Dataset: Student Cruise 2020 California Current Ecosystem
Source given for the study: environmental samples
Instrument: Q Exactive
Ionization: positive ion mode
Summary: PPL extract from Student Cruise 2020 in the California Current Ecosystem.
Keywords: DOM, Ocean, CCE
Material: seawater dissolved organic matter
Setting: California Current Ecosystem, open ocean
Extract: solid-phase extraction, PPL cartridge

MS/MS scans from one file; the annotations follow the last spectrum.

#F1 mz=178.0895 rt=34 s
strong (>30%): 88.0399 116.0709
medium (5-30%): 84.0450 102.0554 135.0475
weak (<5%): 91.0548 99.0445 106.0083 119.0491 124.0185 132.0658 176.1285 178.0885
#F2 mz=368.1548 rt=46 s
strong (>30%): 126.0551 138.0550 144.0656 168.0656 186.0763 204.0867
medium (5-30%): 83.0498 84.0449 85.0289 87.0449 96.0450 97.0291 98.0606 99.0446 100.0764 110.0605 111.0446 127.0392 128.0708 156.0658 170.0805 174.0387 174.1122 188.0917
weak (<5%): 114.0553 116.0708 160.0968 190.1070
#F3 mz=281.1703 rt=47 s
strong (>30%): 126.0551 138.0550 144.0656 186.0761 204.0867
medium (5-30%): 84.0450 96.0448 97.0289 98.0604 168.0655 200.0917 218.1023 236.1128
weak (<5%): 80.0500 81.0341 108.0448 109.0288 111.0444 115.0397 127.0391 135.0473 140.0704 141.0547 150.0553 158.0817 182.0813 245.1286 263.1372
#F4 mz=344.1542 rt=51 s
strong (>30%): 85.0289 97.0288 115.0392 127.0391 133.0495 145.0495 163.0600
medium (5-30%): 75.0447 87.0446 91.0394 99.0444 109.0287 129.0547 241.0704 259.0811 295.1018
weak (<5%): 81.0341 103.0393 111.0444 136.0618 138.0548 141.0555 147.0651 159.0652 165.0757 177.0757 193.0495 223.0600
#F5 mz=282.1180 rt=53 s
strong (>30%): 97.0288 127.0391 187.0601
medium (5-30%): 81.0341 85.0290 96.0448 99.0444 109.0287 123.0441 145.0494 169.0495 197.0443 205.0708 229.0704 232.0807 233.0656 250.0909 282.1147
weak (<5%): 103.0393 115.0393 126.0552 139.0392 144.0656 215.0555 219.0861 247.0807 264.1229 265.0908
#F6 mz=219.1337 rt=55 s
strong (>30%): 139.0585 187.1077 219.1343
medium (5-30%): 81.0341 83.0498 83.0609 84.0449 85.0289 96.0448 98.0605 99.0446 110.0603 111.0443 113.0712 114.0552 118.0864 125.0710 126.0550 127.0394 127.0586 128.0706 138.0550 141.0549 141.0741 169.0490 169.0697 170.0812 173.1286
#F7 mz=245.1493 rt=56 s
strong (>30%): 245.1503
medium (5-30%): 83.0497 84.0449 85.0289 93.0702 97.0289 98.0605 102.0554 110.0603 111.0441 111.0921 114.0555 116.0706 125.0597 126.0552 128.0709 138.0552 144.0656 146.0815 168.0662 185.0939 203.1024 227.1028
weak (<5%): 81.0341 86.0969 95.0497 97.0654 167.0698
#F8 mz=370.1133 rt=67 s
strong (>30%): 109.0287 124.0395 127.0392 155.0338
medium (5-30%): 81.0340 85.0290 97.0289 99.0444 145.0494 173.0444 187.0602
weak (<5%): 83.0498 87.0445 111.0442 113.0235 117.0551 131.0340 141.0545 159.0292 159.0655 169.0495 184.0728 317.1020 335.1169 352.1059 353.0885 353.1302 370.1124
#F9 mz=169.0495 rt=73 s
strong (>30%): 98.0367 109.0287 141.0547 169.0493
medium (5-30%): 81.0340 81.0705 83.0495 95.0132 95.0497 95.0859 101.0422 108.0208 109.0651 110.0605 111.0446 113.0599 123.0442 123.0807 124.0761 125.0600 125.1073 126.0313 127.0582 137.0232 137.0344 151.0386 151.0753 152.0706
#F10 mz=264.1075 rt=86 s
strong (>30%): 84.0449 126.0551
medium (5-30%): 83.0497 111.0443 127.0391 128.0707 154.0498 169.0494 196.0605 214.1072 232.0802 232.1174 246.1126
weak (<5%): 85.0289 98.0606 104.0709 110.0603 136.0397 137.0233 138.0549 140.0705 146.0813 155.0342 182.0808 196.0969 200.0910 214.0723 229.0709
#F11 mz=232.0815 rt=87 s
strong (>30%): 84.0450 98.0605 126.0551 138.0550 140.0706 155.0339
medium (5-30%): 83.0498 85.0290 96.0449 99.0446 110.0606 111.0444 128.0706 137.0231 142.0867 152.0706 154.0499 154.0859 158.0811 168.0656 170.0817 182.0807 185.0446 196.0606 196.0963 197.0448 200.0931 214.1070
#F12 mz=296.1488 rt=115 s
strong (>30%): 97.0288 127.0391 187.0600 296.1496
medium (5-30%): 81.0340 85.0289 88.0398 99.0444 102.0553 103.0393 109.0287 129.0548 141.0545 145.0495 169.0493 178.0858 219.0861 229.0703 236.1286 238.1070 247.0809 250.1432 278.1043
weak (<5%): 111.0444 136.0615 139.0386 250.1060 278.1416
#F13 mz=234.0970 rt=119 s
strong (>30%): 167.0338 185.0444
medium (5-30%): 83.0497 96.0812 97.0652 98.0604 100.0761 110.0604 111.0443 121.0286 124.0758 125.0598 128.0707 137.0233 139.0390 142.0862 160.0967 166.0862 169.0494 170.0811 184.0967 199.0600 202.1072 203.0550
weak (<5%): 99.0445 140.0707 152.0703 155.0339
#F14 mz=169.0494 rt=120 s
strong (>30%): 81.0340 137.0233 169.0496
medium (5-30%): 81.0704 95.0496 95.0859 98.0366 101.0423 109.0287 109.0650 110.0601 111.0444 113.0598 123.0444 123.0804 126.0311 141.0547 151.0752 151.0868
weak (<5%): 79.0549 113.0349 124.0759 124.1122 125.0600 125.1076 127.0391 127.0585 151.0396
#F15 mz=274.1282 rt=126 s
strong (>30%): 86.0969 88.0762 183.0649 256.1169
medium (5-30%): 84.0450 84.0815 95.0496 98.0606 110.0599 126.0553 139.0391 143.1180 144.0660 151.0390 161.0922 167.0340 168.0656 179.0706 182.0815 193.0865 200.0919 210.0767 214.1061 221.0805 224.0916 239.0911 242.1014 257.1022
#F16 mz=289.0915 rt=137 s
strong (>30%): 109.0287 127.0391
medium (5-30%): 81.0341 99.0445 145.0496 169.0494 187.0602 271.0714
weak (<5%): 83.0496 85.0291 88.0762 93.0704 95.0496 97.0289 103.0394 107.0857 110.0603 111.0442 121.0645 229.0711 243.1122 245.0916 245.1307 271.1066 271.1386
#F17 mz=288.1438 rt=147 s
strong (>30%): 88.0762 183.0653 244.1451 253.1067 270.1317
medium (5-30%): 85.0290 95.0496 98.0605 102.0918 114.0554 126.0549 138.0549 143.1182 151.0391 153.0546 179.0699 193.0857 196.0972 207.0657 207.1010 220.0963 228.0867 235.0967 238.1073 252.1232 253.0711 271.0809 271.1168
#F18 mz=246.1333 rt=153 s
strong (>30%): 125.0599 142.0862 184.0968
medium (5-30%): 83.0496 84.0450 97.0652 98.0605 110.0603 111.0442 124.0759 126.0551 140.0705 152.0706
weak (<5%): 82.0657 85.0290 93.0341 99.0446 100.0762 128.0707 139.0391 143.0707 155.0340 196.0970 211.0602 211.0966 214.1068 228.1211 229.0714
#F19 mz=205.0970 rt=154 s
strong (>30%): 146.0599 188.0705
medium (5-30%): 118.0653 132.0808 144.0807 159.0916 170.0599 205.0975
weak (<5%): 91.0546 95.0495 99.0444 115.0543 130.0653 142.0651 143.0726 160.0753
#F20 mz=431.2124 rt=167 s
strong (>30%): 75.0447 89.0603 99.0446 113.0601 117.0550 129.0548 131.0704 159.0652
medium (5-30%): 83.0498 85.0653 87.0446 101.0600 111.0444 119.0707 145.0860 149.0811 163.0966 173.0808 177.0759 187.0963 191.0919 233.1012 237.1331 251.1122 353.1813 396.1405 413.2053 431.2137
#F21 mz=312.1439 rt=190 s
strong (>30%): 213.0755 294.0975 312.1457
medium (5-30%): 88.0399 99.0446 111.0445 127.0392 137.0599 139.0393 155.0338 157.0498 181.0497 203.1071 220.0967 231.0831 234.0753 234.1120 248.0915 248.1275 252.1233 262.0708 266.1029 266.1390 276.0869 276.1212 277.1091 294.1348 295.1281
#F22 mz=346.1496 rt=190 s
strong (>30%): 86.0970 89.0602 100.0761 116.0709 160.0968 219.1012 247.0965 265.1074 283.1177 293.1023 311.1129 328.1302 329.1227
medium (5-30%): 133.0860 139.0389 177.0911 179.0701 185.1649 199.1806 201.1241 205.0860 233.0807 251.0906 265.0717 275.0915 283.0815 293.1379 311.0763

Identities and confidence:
F1 (178.0895): The ion is C7H16NO2S+.
Candidates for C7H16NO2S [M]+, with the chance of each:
- (3-amino-4-methoxy-4-oxobutyl)-dimethylsulfanium, COC(=O)C(N)CC[S+](C)C 31%
- not listed 69%
Assigned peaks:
- 84.0450 C4H6NO+
- 88.0399 C3H6NO2+
- 102.0554 C4H8NO2+
- 116.0709 C5H10NO2+
- 135.0475 C5H11O2S+
- 178.0885 C7H16NO2S+ precursor
F2 (368.1548): Ion C14H26NO10+, likely [M+H]+ of C14H25NO10; structure open.
Assigned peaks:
- 83.0498 C5H7O+
- 84.0449 C4H6NO+
- 85.0289 C4H5O2+
- 87.0449 C4H7O2+
- 96.0450 C5H6NO+
- 97.0291 C5H5O2+
- 98.0606 C5H8NO+
- 99.0446 C5H7O2+
- 100.0764 C5H10NO+
- 110.0605 C6H8NO+
- 111.0446 C6H7O2+
- 114.0553 C5H8NO2+
- 116.0708 C5H10NO2+
- 126.0551 C6H8NO2+
- 127.0392 C6H7O3+
- 128.0708 C6H10NO2+
- 138.0550 C7H8NO2+
- 144.0656 C6H10NO3+
- 156.0658 C7H10NO3+
- 160.0968 C7H14NO3+
- 168.0656 C8H10NO3+
- 174.1122 C8H16NO3+
- 186.0763 C8H12NO4+
- 188.0917 C8H14NO4+
- 190.1070 C8H16NO4+
- 204.0867 C8H14NO5+
F3 (281.1703): Ion C11H25N2O6+, likely [M+NH4]+ of C11H21NO6; structure open. Class: Organooxygen compounds.
Candidates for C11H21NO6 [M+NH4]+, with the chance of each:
- CC(=O)NC1C(OC(C)C)OC(CO)C(O)C1O 41%
- CCCOC1OC(CO)C(O)C(O)C1NC(C)=O 26%
- not listed 33%
Assigned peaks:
- 84.0450 C4H6NO+
- 96.0448 C5H6NO+
- 97.0289 C5H5O2+
- 98.0604 C5H8NO+
- 126.0551 C6H8NO2+
- 127.0391 C6H7O3+
- 138.0550 C7H8NO2+
- 140.0704 C7H10NO2+
- 144.0656 C6H10NO3+
- 168.0655 C8H10NO3+
- 182.0813 C9H12NO3+
- 186.0761 C8H12NO4+
- 200.0917 C9H14NO4+
- 204.0867 C8H14NO5+
- 218.1023 C9H16NO5+
- 236.1128 C9H18NO6+
F4 (344.1542): Ion C12H26NO10+, likely [M+NH4]+ of C12H22O10; structure open.
Assigned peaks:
- 75.0447 C3H7O2+
- 85.0289 C4H5O2+
- 87.0446 C4H7O2+
- 91.0394 C3H7O3+
- 97.0288 C5H5O2+
- 99.0444 C5H7O2+
- 103.0393 C4H7O3+
- 109.0287 C6H5O2+
- 115.0392 C5H7O3+
- 127.0391 C6H7O3+
- 129.0547 C6H9O3+
- 133.0495 C5H9O4+
- 145.0495 C6H9O4+
- 163.0600 C6H11O5+
- 177.0757 C7H13O5+
- 241.0704 C11H13O6+
- 259.0811 C11H15O7+
F5 (282.1180): Ion C10H20NO8+, likely [M+NH4]+ of C10H16O8; structure open.
Assigned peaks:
- 81.0341 C5H5O+
- 85.0290 C4H5O2+
- 97.0288 C5H5O2+
- 99.0444 C5H7O2+
- 103.0393 C4H7O3+
- 109.0287 C6H5O2+
- 123.0441 C7H7O2+
- 127.0391 C6H7O3+
- 145.0494 C6H9O4+
- 169.0495 C8H9O4+
- 187.0601 C8H11O5+
- 197.0443 C9H9O5+
- 205.0708 C8H13O6+
- 215.0555 C9H11O6+
- 229.0704 C10H13O6+
- 233.0656 C9H13O7+
F6 (219.1337): The ion is C9H19N2O4+.
Assigned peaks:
- 81.0341 C5H5O+
- 83.0498 C5H7O+
- 83.0609 C4H7N2+
- 84.0449 C4H6NO+
- 85.0289 C4H5O2+
- 96.0448 C5H6NO+
- 98.0605 C5H8NO+
- 99.0446 C5H7O2+
- 110.0603 C6H8NO+
- 111.0443 C6H7O2+
- 113.0712 C5H9N2O+
- 114.0552 C5H8NO2+
- 118.0864 C5H12NO2+
- 125.0710 C6H9N2O+
- 126.0550 C6H8NO2+
- 127.0394 C6H7O3+
- 128.0706 C6H10NO2+
- 138.0550 C7H8NO2+
- 141.0549 C7H9O3+
- 170.0812 C8H12NO3+
- 173.1286 C8H17N2O2+
- 187.1077 C8H15N2O3+
- 219.1343 C9H19N2O4+ precursor
F7 (245.1493): The ion is C11H21N2O4+.
Assigned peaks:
- 81.0341 C5H5O+
- 83.0497 C5H7O+
- 84.0449 C4H6NO+
- 85.0289 C4H5O2+
- 86.0969 C5H12N+
- 93.0702 C7H9+
- 95.0497 C6H7O+
- 97.0289 C5H5O2+
- 97.0654 C6H9O+
- 98.0605 C5H8NO+
- 102.0554 C4H8NO2+
- 110.0603 C6H8NO+
- 111.0441 C6H7O2+
- 111.0921 C6H11N2+
- 114.0555 C5H8NO2+
- 116.0706 C5H10NO2+
- 125.0597 C7H9O2+
- 126.0552 C6H8NO2+
- 128.0709 C6H10NO2+
- 144.0656 C6H10NO3+
- 146.0815 C6H12NO3+
- 167.0698 C9H11O3+
- 168.0662 C8H10NO3+
- 203.1024 C8H15N2O4+
- 245.1503 C11H21N2O4+ precursor
F8 (370.1133): The ion is C16H20NO9+.
Assigned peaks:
- 81.0340 C5H5O+
- 85.0290 C4H5O2+
- 97.0289 C5H5O2+
- 99.0444 C5H7O2+
- 109.0287 C6H5O2+
- 111.0442 C6H7O2+
- 113.0235 C5H5O3+
- 124.0395 C6H6NO2+
- 127.0392 C6H7O3+
- 131.0340 C5H7O4+
- 145.0494 C6H9O4+
- 155.0338 C7H7O4+
- 173.0444 C7H9O5+
- 187.0602 C8H11O5+
- 353.0885 C16H17O9+
- 370.1124 C16H20NO9+ precursor
F9 (169.0495): The ion is C8H9O4+. Possibly formed in the source.
Assigned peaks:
- 81.0340 C5H5O+
- 81.0705 C6H9+
- 83.0495 C5H7O+
- 95.0132 C5H3O2+
- 95.0497 C6H7O+
- 109.0287 C6H5O2+
- 111.0446 C6H7O2+
- 113.0599 C6H9O2+
- 123.0442 C7H7O2+
- 125.0600 C7H9O2+
- 126.0313 C6H6O3+•
- 137.0232 C7H5O3+
- 141.0547 C7H9O3+
- 151.0386 C8H7O3+
- 169.0493 C8H9O4+ precursor
F10 (264.1075): Ion C10H18NO7+, likely [M+H]+ of C10H17NO7; structure open.
Assigned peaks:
- 83.0497 C5H7O+
- 84.0449 C4H6NO+
- 85.0289 C4H5O2+
- 98.0606 C5H8NO+
- 110.0603 C6H8NO+
- 111.0443 C6H7O2+
- 126.0551 C6H8NO2+
- 127.0391 C6H7O3+
- 128.0707 C6H10NO2+
- 137.0233 C7H5O3+
- 138.0549 C7H8NO2+
- 140.0705 C7H10NO2+
- 154.0498 C7H8NO3+
- 169.0494 C8H9O4+
- 196.0605 C9H10NO4+
F11 (232.0815): The ion is C9H14NO6+.
Assigned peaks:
- 83.0498 C5H7O+
- 84.0450 C4H6NO+
- 85.0290 C4H5O2+
- 96.0449 C5H6NO+
- 98.0605 C5H8NO+
- 99.0446 C5H7O2+
- 110.0606 C6H8NO+
- 111.0444 C6H7O2+
- 126.0551 C6H8NO2+
- 128.0706 C6H10NO2+
- 137.0231 C7H5O3+
- 138.0550 C7H8NO2+
- 140.0706 C7H10NO2+
- 142.0867 C7H12NO2+
- 152.0706 C8H10NO2+
- 154.0499 C7H8NO3+
- 154.0859 C8H12NO2+
- 155.0339 C7H7O4+
- 158.0811 C7H12NO3+
- 168.0656 C8H10NO3+
- 170.0817 C8H12NO3+
- 185.0446 C8H9O5+
- 196.0606 C9H10NO4+
- 197.0448 C9H9O5+
F12 (296.1488): The ion is C15H22NO5+.
Assigned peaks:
- 81.0340 C5H5O+
- 85.0289 C4H5O2+
- 88.0398 C3H6NO2+
- 97.0288 C5H5O2+
- 99.0444 C5H7O2+
- 102.0553 C4H8NO2+
- 103.0393 C4H7O3+
- 109.0287 C6H5O2+
- 111.0444 C6H7O2+
- 127.0391 C6H7O3+
- 129.0548 C6H9O3+
- 136.0615 C4H10NO4+
- 141.0545 C7H9O3+
- 145.0495 C6H9O4+
- 169.0493 C8H9O4+
- 178.0858 C10H12NO2+
- 187.0600 C8H11O5+
- 236.1286 C13H18NO3+
- 296.1496 C15H22NO5+ precursor
F13 (234.0970): Ion C9H16NO6+, likely [M+NH4]+ of C9H12O6; structure open.
Assigned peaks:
- 83.0497 C5H7O+
- 97.0652 C6H9O+
- 111.0443 C6H7O2+
- 121.0286 C7H5O2+
- 125.0598 C7H9O2+
- 137.0233 C7H5O3+
- 139.0390 C7H7O3+
- 155.0339 C7H7O4+
- 160.0967 C7H14NO3+
- 167.0338 C8H7O4+
- 169.0494 C8H9O4+
- 170.0811 C8H12NO3+
- 185.0444 C8H9O5+
- 199.0600 C9H11O5+
- 203.0550 C8H11O6+
F14 (169.0494): The ion is C8H9O4+.
Assigned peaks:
- 79.0549 C6H7+
- 81.0340 C5H5O+
- 81.0704 C6H9+
- 95.0496 C6H7O+
- 109.0287 C6H5O2+
- 111.0444 C6H7O2+
- 113.0598 C6H9O2+
- 123.0444 C7H7O2+
- 127.0391 C6H7O3+
- 137.0233 C7H5O3+
- 141.0547 C7H9O3+
- 151.0396 C8H7O3+
- 169.0496 C8H9O4+ precursor
F15 (274.1282): The ion is C12H20NO6+.
Assigned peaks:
- 84.0450 C4H6NO+
- 84.0815 C5H10N+
- 86.0969 C5H12N+
- 88.0762 C4H10NO+
- 95.0496 C6H7O+
- 98.0606 C5H8NO+
- 110.0599 C6H8NO+
- 126.0553 C6H8NO2+
- 139.0391 C7H7O3+
- 144.0660 C6H10NO3+
- 168.0656 C8H10NO3+
- 179.0706 C10H11O3+
- 182.0815 C9H12NO3+
- 183.0649 C9H11O4+
- 193.0865 C11H13O3+
- 200.0919 C9H14NO4+
- 210.0767 C10H12NO4+
- 221.0805 C12H13O4+
- 224.0916 C11H14NO4+
- 239.0911 C12H15O5+
- 257.1022 C12H17O6+
F16 (289.0915): The ion is C12H17O8+.
Assigned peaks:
- 81.0341 C5H5O+
- 99.0445 C5H7O2+
- 109.0287 C6H5O2+
- 127.0391 C6H7O3+
- 145.0496 C6H9O4+
- 169.0494 C8H9O4+
- 187.0602 C8H11O5+
F17 (288.1438): The ion is C13H22NO6+.
Assigned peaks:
- 85.0290 C4H5O2+
- 88.0762 C4H10NO+
- 95.0496 C6H7O+
- 98.0605 C5H8NO+
- 102.0918 C5H12NO+
- 114.0554 C5H8NO2+
- 126.0549 C6H8NO2+
- 138.0549 C7H8NO2+
- 151.0391 C8H7O3+
- 153.0546 C8H9O3+
- 179.0699 C10H11O3+
- 183.0653 C9H11O4+
- 193.0857 C11H13O3+
- 196.0972 C10H14NO3+
- 207.0657 C11H11O4+
- 228.0867 C10H14NO5+
- 235.0967 C13H15O4+
- 238.1073 C12H16NO4+
- 252.1232 C13H18NO4+
F18 (246.1333): The ion is C11H20NO5+.
Assigned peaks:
- 82.0657 C5H8N+
- 83.0496 C5H7O+
- 84.0450 C4H6NO+
- 97.0652 C6H9O+
- 98.0605 C5H8NO+
- 110.0603 C6H8NO+
- 111.0442 C6H7O2+
- 124.0759 C7H10NO+
- 125.0599 C7H9O2+
- 126.0551 C6H8NO2+
- 128.0707 C6H10NO2+
- 140.0705 C7H10NO2+
- 142.0862 C7H12NO2+
- 152.0706 C8H10NO2+
- 184.0968 C9H14NO3+
F19 (205.0970): The ion is C11H13N2O2+.
Assigned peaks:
- 118.0653 C8H8N+
- 132.0808 C9H10N+
- 144.0807 C10H10N+
- 146.0599 C9H8NO+
- 159.0916 C10H11N2+
- 170.0599 C11H8NO+
- 188.0705 C11H10NO2+
- 205.0975 C11H13N2O2+ precursor
F20 (431.2124): Ion C17H35O12+, likely [M+H]+ of C17H34O12; structure open.
Assigned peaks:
- 75.0447 C3H7O2+
- 83.0498 C5H7O+
- 85.0653 C5H9O+
- 87.0446 C4H7O2+
- 89.0603 C4H9O2+
- 99.0446 C5H7O2+
- 101.0600 C5H9O2+
- 111.0444 C6H7O2+
- 113.0601 C6H9O2+
- 117.0550 C5H9O3+
- 119.0707 C5H11O3+
- 129.0548 C6H9O3+
- 131.0704 C6H11O3+
- 145.0860 C7H13O3+
- 149.0811 C6H13O4+
- 159.0652 C7H11O4+
- 163.0966 C7H15O4+
- 173.0808 C8H13O4+
- 177.0759 C7H13O5+
- 187.0963 C9H15O4+
- 191.0919 C8H15O5+
- 237.1331 C10H21O6+
- 353.1813 C15H29O9+
- 431.2137 C17H35O12+ precursor
F21 (312.1439): The ion is C15H22NO6+.
Assigned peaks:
- 88.0399 C3H6NO2+
- 99.0446 C5H7O2+
- 111.0445 C6H7O2+
- 127.0392 C6H7O3+
- 137.0599 C8H9O2+
- 139.0393 C7H7O3+
- 155.0338 C7H7O4+
- 157.0498 C7H9O4+
- 181.0497 C9H9O4+
- 203.1071 C13H15O2+
- 213.0755 C10H13O5+
- 220.0967 C12H14NO3+
- 248.0915 C13H14NO4+
- 252.1233 C13H18NO4+
- 266.1029 C13H16NO5+
- 266.1390 C14H20NO4+
- 294.1348 C15H20NO5+
- 312.1457 C15H22NO6+ precursor
F22 (346.1496): The ion is C15H24NO8+.
Assigned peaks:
- 89.0602 C4H9O2+
- 133.0860 C6H13O3+
- 139.0389 C7H7O3+
- 160.0968 C7H14NO3+
- 177.0911 C11H13O2+
- 179.0701 C10H11O3+
- 205.0860 C12H13O3+
- 219.1012 C13H15O3+
- 233.0807 C13H13O4+
- 247.0965 C14H15O4+
- 265.0717 C13H13O6+
- 265.1074 C14H17O5+
- 275.0915 C15H15O5+
- 283.0815 C13H15O7+
- 283.1177 C14H19O6+
- 293.1023 C15H17O6+
- 311.1129 C15H19O7+
